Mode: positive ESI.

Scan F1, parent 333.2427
{"msms": [[81.0701, 21, "C6H9+"], [85.0649, 22, "C5H9O+"], [95.0856, 28, "C7H11+"], [107.0856, 18, "C8H11+"], [111.0805, 25, "C7H11O+"], [145.1011, 19, "C11H13+"], [147.1167, 27, "C11H15+"], [149.0598, 85, "C9H9O2+"], [159.1169, 20, "C12H15+"], [173.1322, 18, "C13H17+"], [219.1746, 54, "C15H23O+"], [253.1957, 17, "C19H25+ (loss of C2H8O3)"], [255.2105, 46, "C19H27+ (loss of C2H6O3)"], [273.2207, 18, "C19H29O+ (loss of C2H4O2)"], [279.2078, 19], [297.2207, 100, "C21H29O+ (loss of 2 H2O)"], [298.2239, 25], [315.2316, 34, "C21H31O2+ (loss of H2O)"]]}
Call: Composition C21H33O3+; not identified further. Likely class: Steroids and steroid derivatives. Confidence 1.00. Retention time: 2.9 min.

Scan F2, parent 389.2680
{"msms": [[81.0701, 35, "C6H9+"], [93.0699, 33, "C7H9+"], [95.0855, 46, "C7H11+"], [99.0441, 29, "C5H7O2+"], [107.0855, 40, "C8H11+"], [119.0854, 38, "C9H11+"], [121.0648, 47, "C8H9O+"], [121.1012, 27, "C9H13+"], [133.1011, 30, "C10H13+"], [145.1011, 29, "C11H13+"], [159.1169, 30, "C12H15+"], [211.1483, 34, "C16H19+"], [247.1696, 25, "C16H23O2+"], [255.1587, 36, "C14H23O4+"], [335.2369, 42, "C24H31O+ (loss of 3 H2O)"], [353.2477, 100, "C24H33O2+ (loss of 2 H2O)"], [354.2502, 27], [371.2589, 72, "C24H35O3+ (loss of H2O)"]]}
Call: Likely formula C24H36O4 ([M+H]+, ion C24H37O4+). Likely class: Steroids and steroid derivatives. Confidence 0.85. Retention time: 2.9 min.
Possible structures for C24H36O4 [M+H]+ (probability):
3,12-Diketocholanic acid, CC(CCC(=O)O)C1CCC2C3CCC4CC(=O)CCC4(C)C3CC(=O)C12C 0.15
C=C1CCC(O)(O)CC1=CC=C1CCCC2(C)C1CCC2C(C)CCC(=O)O 0.03
something else 0.82

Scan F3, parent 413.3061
{"msms": [[81.0701, 20, "C6H9+"], [93.0699, 16, "C7H9+"], [95.0856, 22, "C7H11+"], [101.0597, 14, "C5H9O2+"], [105.0699, 14, "C8H9+"], [107.0855, 19, "C8H11+"], [109.1012, 14, "C8H13+"], [113.0597, 16, "C6H9O2+"], [121.1012, 19, "C9H13+"], [133.1012, 18, "C10H13+"], [145.1012, 22, "C11H13+"], [147.1169, 23, "C11H15+"], [157.1012, 20, "C12H13+"], [159.1169, 33, "C12H15+"], [253.1949, 100, "C19H25+"], [254.1984, 22], [255.2106, 51, "C19H27+"], [395.2944, 41, "C27H39O2+ (loss of H2O)"]]}
Call: Composition C27H41O3+; not identified further. Likely class: Steroids and steroid derivatives. Confidence 1.00. Retention time: 2.8 min.

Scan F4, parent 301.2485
{"msms": [[84.0809, 100, "C5H10N+"], [85.0842, 5], [99.0441, 7, "C5H7O2+"], [121.0647, 5, "C8H9O+"], [130.0862, 13, "C6H12NO2+"], [147.1127, 6, "C6H15N2O2+"], [181.1698, 4, "C11H21N2+"], [238.2165, 19, "C15H28NO+ (loss of CH5NO2)"], [301.2527, 18]]}
Call: Likely formula C16H32N2O3 ([M+H]+, ion C16H33N2O3+). Likely class: Carboxylic acids and derivatives. Confidence 0.96. Retention time: 2.9 min.
Possible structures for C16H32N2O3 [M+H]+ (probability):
Lys-C10:0, CCCCCCCCCC(=O)NC(CCCCN)C(=O)O 0.30
C10:0 N-Acyl Lysine, CCCCCCCCCC(=O)NCCCCC(N)C(=O)O 0.04
something else 0.66

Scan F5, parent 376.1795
{"msms": [[55.0548, 14, "C4H7+"], [56.0500, 60, "C3H6N+"], [81.0701, 20, "C6H9+"], [83.0857, 17, "C6H11+"], [93.0699, 14, "C7H9+"], [95.0855, 23, "C7H11+"], [97.1012, 41, "C7H13+"], [107.0856, 27, "C8H11+"], [123.0804, 14, "C8H11O+"], [125.0961, 64, "C8H13O+"], [143.1066, 16, "C8H15O2+"], [147.1169, 15, "C11H15+"], [217.1434, 42, "C11H21O4+"], [248.1645, 15, "C15H22NO2+"], [294.1695, 100, "C16H24NO4+ (loss of CH6O2S)"], [295.1721, 17], [358.1674, 14, "C17H28NO5S+ (loss of H2O)"], [359.2430, 38]]}
Call: Likely formula C17H29NO6S ([M+H]+, ion C17H30NO6S+). Likely class: Carboxylic acids and derivatives. Confidence 0.90. Retention time: 2.9 min.

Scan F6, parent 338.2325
{"msms": [[60.0812, 9, "C3H10N+"], [79.0545, 7, "C6H7+"], [81.0701, 6, "C6H9+"], [84.0809, 16, "C5H10N+"], [85.0285, 100, "C4H5O2+"], [93.0699, 8, "C7H9+"], [95.0855, 5, "C7H11+"], [107.0855, 6, "C8H11+"], [109.1012, 4, "C8H13+"], [121.1011, 4, "C9H13+"], [149.1326, 16, "C11H17+"], [177.1274, 6, "C12H17O+"], [258.1852, 5, "C17H24NO+ (loss of C2H8O3)"], [275.2114, 21], [279.1586, 22, "C16H23O4+ (loss of C3H9N)"], [293.2219, 47], [338.2322, 56, "C19H32NO4+ precursor"]]}
Call: Fragments are those of a acylcarnitine. Mass fits CAR 12:3, C19H31NO4, as [M+H]+. Retention time: 2.9 min.

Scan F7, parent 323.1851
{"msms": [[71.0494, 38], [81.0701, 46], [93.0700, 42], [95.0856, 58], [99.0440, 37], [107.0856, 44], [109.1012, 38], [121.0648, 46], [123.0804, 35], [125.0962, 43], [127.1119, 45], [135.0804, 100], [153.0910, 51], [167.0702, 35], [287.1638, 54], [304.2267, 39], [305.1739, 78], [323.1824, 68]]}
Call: No annotation. Retention time: 2.8 min.

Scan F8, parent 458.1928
{"msms": [[81.0701, 17, "C6H9+"], [95.0856, 17, "C7H11+"], [107.0855, 21, "C8H11+"], [109.1012, 15, "C8H13+"], [125.0961, 21, "C8H13O+"], [133.1010, 18, "C10H13+"], [165.0910, 15, "C10H13O2+"], [255.0762, 18, "C14H11N2O3+"], [291.0758, 23], [299.1021, 34, "C16H15N2O4+"], [309.0863, 100, "C17H13N2O4+"], [310.0894, 20], [327.0971, 58, "C17H15N2O5+"], [392.1600, 15, "C22H22N3O4+ (loss of CH6O3)"], [394.1759, 14, "C22H24N3O4+ (loss of CH2O2 + H2O)"], [440.1817, 67, "C23H26N3O6+ (loss of H2O)"], [441.1850, 18], [458.1922, 31, "C23H28N3O7+ precursor"]]}
Call: Likely formula C23H27N3O7 ([M+H]+, ion C23H28N3O7+). Confidence 0.93. Retention time: 3.0 min.

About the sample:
Organism or sample type: Homo sapiens
Acquired on: Q Exactive
This injection: method: C18 reverse phase, positive ESI, Q Exactive; material: feces; time: day 9; extract: ethanol-water (9:1)
